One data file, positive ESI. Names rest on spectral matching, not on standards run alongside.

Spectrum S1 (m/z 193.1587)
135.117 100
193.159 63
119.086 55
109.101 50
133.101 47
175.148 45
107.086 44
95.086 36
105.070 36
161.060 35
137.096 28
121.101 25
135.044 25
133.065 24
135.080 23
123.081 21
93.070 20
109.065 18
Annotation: Ion formula C13H21O+; adduct and structure open. Confidence 1.00. tR 2.8 min.
Annotated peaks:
193.159 C13H21O+ precursor
175.148 C13H19+ loss of H2O
137.096 C9H13O+ loss of C4H8
135.117 C10H15+ loss of C3H6O
133.101 C10H13+ loss of C3H8O
119.086 C9H11+ loss of C4H10O
109.101 C8H13+ loss of C5H8O
109.065 C7H9O+ loss of C6H12
107.086 C8H11+ loss of C5H10O
105.070 C8H9+ loss of C5H12O
95.086 C7H11+ loss of C6H10O
93.070 C7H9+ loss of C6H12O

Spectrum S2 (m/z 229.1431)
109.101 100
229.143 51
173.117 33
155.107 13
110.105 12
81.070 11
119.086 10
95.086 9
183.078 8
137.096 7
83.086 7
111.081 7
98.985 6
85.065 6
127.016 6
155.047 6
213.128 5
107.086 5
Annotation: C12H21O4+; most likely C12H20O4 as [M+H]+. No structure assigned. Confidence 0.93. tR 2.8 min.
Annotated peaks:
229.143 C12H21O4+ precursor
173.117 C9H17O3+ loss of C3H4O
155.107 C9H15O2+ loss of C3H6O2
137.096 C9H13O+ loss of C3H8O3
119.086 C9H11+ loss of C3H10O4
111.081 C7H11O+ loss of C5H10O3
109.101 C8H13+ loss of C4H8O4
107.086 C8H11+ loss of C4H10O4
95.086 C7H11+ loss of C5H10O4
85.065 C5H9O+ loss of C7H12O3
83.086 C6H11+ loss of C6H10O4
81.070 C6H9+ loss of C6H12O4

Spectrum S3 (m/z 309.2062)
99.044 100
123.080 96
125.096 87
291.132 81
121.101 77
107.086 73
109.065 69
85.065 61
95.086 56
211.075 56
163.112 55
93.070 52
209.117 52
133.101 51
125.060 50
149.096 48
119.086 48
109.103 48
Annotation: Ion formula C18H29O4+; adduct and structure open. Confidence 0.99. tR 2.9 min.
Annotated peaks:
209.117 C12H17O3+ loss of C6H12O
163.112 C11H15O+ loss of C7H14O3
149.096 C10H13O+ loss of C8H16O3
133.101 C10H13+ loss of C8H16O4
125.060 C7H9O2+ loss of C11H20O2
119.086 C9H11+ loss of C9H18O4
109.065 C7H9O+
107.086 C8H11+
99.044 C5H7O2+
95.086 C7H11+
93.070 C7H9+
85.065 C5H9O+

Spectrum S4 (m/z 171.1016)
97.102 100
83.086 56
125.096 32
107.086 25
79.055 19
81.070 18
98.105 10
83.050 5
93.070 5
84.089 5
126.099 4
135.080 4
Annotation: Ion formula C9H15O3+; adduct and structure open. Confidence 1.00. tR 2.8 min.
Annotated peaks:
107.086 C8H11+ loss of CH2O2 + H2O
97.102 C7H13+ loss of C2H2O3
93.070 C7H9+ loss of C2H6O3
83.086 C6H11+ loss of C3H4O3
83.050 C5H7O+ loss of C4H8O2
81.070 C6H9+ loss of C3H6O3
79.055 C6H7+ loss of C3H8O3

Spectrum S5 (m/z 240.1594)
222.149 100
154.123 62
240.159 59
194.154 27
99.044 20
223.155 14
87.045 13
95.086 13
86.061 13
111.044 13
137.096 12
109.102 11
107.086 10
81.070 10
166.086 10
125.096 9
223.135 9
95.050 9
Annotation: Ion formula C13H22NO3+; adduct and structure open. Confidence 1.00. tR 3.2 min.
Annotated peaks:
240.159 C13H22NO3+ precursor
222.149 C13H20NO2+ loss of H2O
194.154 C12H20NO+ loss of CH2O2
166.086 C9H12NO2+ loss of C4H10O
154.123 C9H16NO+ loss of C4H6O2
137.096 C9H13O+ loss of C4H9NO2
111.044 C6H7O2+ loss of C7H15NO
109.102 C8H13+ loss of C5H9NO3
107.086 C8H11+ loss of C5H11NO3
99.044 C5H7O2+ loss of C8H15NO
95.086 C7H11+ loss of C6H11NO3
95.050 C6H7O+ loss of C7H15NO2
87.045 C4H7O2+ loss of C9H15NO
86.061 C4H8NO+ loss of C9H14O2
81.070 C6H9+ loss of C7H13NO3

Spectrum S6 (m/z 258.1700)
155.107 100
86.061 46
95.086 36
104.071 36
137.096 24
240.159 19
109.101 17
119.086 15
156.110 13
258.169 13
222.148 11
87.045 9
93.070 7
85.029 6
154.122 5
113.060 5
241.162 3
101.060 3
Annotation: C13H24NO4+; most likely C13H23NO4 as [M+H]+. No structure assigned. Confidence 0.89. tR 3.2 min.
Annotated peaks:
258.169 C13H24NO4+ precursor
240.159 C13H22NO3+ loss of H2O
222.148 C13H20NO2+ loss of 2 H2O
155.107 C9H15O2+ loss of C4H9NO2
154.122 C9H16NO+ loss of C4H8O3
137.096 C9H13O+ loss of C4H11NO3
119.086 C9H11+ loss of C4H13NO4
113.060 C6H9O2+ loss of C7H15NO2
109.101 C8H13+ loss of C5H11NO4
104.071 C4H10NO2+ loss of C9H14O2
95.086 C7H11+ loss of C6H13NO4
93.070 C7H9+ loss of C6H15NO4
87.045 C4H7O2+ loss of C9H17NO2
86.061 C4H8NO+ loss of C9H16O3
85.029 C4H5O2+ loss of C9H19NO2

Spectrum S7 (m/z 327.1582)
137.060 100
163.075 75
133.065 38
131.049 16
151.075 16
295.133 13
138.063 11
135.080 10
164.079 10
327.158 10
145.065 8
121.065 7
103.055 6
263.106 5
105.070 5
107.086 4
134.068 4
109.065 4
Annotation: Ion formula C20H23O4+; adduct and structure open. Confidence 1.00. tR 2.9 min.
Ranked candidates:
Secoisolariciresinol, COc1cc(CC(CO)C(CO)Cc2ccc(O)c(OC)c2)ccc1O as [M+H-2H2O]+, p=30%
COc1ccc2c(c1)CC(C1COc3ccc(OC)cc3C1)CO2 as [M+H]+, p=3%
something else, p=67%
Annotated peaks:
327.158 C20H23O4+ precursor
295.133 C19H19O3+ loss of CH4O
263.106 C18H15O2+ loss of C2H8O2
163.075 C10H11O2+ loss of C10H12O2
151.075 C9H11O2+ loss of C11H12O2
145.065 C10H9O+ loss of C10H14O3
137.060 C8H9O2+ loss of C12H14O2
133.065 C9H9O+ loss of C11H14O3
131.049 C9H7O+ loss of C11H16O3
121.065 C8H9O+
109.065 C7H9O+
107.086 C8H11+
105.070 C8H9+
103.055 C8H7+

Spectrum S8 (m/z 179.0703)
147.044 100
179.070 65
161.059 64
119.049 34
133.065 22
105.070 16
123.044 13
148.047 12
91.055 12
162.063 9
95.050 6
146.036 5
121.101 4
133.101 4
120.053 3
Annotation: Putatively Coniferyl aldehyde (C10H10O3, [M+H]+): COc1cc(C=CC=O)ccc1O. (Phenols). tR 2.7 min.
Annotated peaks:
179.070 C10H11O3+ precursor
161.059 C10H9O2+ loss of H2O
147.044 C9H7O2+ coumaroyl acylium
133.065 C9H9O+ loss of CH2O2
123.044 C7H7O2+ from *c1ccc(O)c(OC)c1
119.049 C8H7O+ loss of C2H4O2
105.070 C8H9+ loss of C2H2O3
95.050 C6H7O+ loss of C4H4O2
91.055 C7H7+ benzyl/tropylium

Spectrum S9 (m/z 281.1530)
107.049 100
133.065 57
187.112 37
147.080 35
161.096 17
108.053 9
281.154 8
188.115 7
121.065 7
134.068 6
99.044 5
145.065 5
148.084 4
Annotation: Ion formula C19H21O2+; adduct and structure open. Confidence 0.98. tR 2.9 min.
Annotated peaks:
281.154 C19H21O2+ precursor
187.112 C13H15O+ loss of C6H6O
161.096 C11H13O+ loss of C8H8O
147.080 C10H11O+ loss of C9H10O
145.065 C10H9O+ loss of C9H12O
133.065 C9H9O+ loss of C10H12O
121.065 C8H9O+ loss of C11H12O
107.049 C7H7O+ loss of C12H14O
99.044 C5H7O2+ loss of C14H14

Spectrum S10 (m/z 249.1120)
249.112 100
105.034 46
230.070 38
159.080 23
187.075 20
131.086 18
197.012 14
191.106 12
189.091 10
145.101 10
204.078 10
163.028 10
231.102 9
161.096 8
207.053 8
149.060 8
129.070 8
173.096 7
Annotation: Ion formula C14H17O4+; adduct and structure open. Confidence 1.00. tR 3.0 min.
Annotated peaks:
249.112 C14H17O4+ precursor
231.102 C14H15O3+ loss of H2O
204.078 C12H12O3+•
191.106 C12H15O2+ loss of C2H2O2
189.091 C12H13O2+ loss of C2H4O2
187.075 C12H11O2+ loss of C2H6O2
173.096 C12H13O+ loss of C2H4O3
161.096 C11H13O+ loss of C3H4O3
159.080 C11H11O+ loss of C3H6O3
149.060 C9H9O2+ loss of C5H8O2
145.101 C11H13+ loss of C3H4O4
131.086 C10H11+ loss of C4H6O4
129.070 C10H9+ loss of C4H8O4
105.034 C7H5O+ loss of C7H12O3

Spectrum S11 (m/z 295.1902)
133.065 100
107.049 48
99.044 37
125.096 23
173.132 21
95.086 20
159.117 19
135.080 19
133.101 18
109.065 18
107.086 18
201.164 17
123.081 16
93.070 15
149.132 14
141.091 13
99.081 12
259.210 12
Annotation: C17H27O4+; most likely C17H26O4 as [M+H]+. No structure assigned. Confidence 0.97. tR 2.9 min.
Annotated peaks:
201.164 C15H21+ loss of C2H6O4
173.132 C13H17+ loss of C4H10O4
159.117 C12H15+ loss of C5H12O4
149.132 C11H17+ loss of C6H10O4
141.091 C8H13O2+ loss of C9H14O2
133.101 C10H13+ loss of C7H14O4
133.065 C9H9O+ loss of C8H18O3
109.065 C7H9O+ loss of C10H18O3
107.086 C8H11+ loss of C9H16O4
107.049 C7H7O+ loss of C10H20O3
99.081 C6H11O+ loss of C11H16O3
99.044 C5H7O2+ loss of C12H20O2
95.086 C7H11+
93.070 C7H9+

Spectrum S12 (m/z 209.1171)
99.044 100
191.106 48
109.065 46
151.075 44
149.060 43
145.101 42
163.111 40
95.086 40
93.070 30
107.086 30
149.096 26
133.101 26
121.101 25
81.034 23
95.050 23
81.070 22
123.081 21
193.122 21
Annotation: Ion formula C12H17O3+; adduct and structure open. Confidence 1.00. tR 2.9 min.
Annotated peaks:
191.106 C12H15O2+ loss of H2O
163.111 C11H15O+ loss of CH2O2
151.075 C9H11O2+ loss of C3H6O
149.096 C10H13O+ loss of C2H4O2
149.060 C9H9O2+ loss of C3H8O
145.101 C11H13+ loss of CH2O2 + H2O
133.101 C10H13+ loss of C2H4O3
109.065 C7H9O+ loss of C5H8O2
107.086 C8H11+ loss of C4H6O3
99.044 C5H7O2+ loss of C7H10O
95.086 C7H11+ loss of C5H6O3
95.050 C6H7O+ loss of C6H10O2
93.070 C7H9+ loss of C5H8O3
81.070 C6H9+ loss of C6H8O3
81.034 C5H5O+ loss of C7H12O2

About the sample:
Organism: Homo sapiens
Instrument: Q Exactive
Preparation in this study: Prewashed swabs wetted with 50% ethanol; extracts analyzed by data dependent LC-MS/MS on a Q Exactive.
Material: skin and surface swab
Extract: 50% ethanol swab
Study: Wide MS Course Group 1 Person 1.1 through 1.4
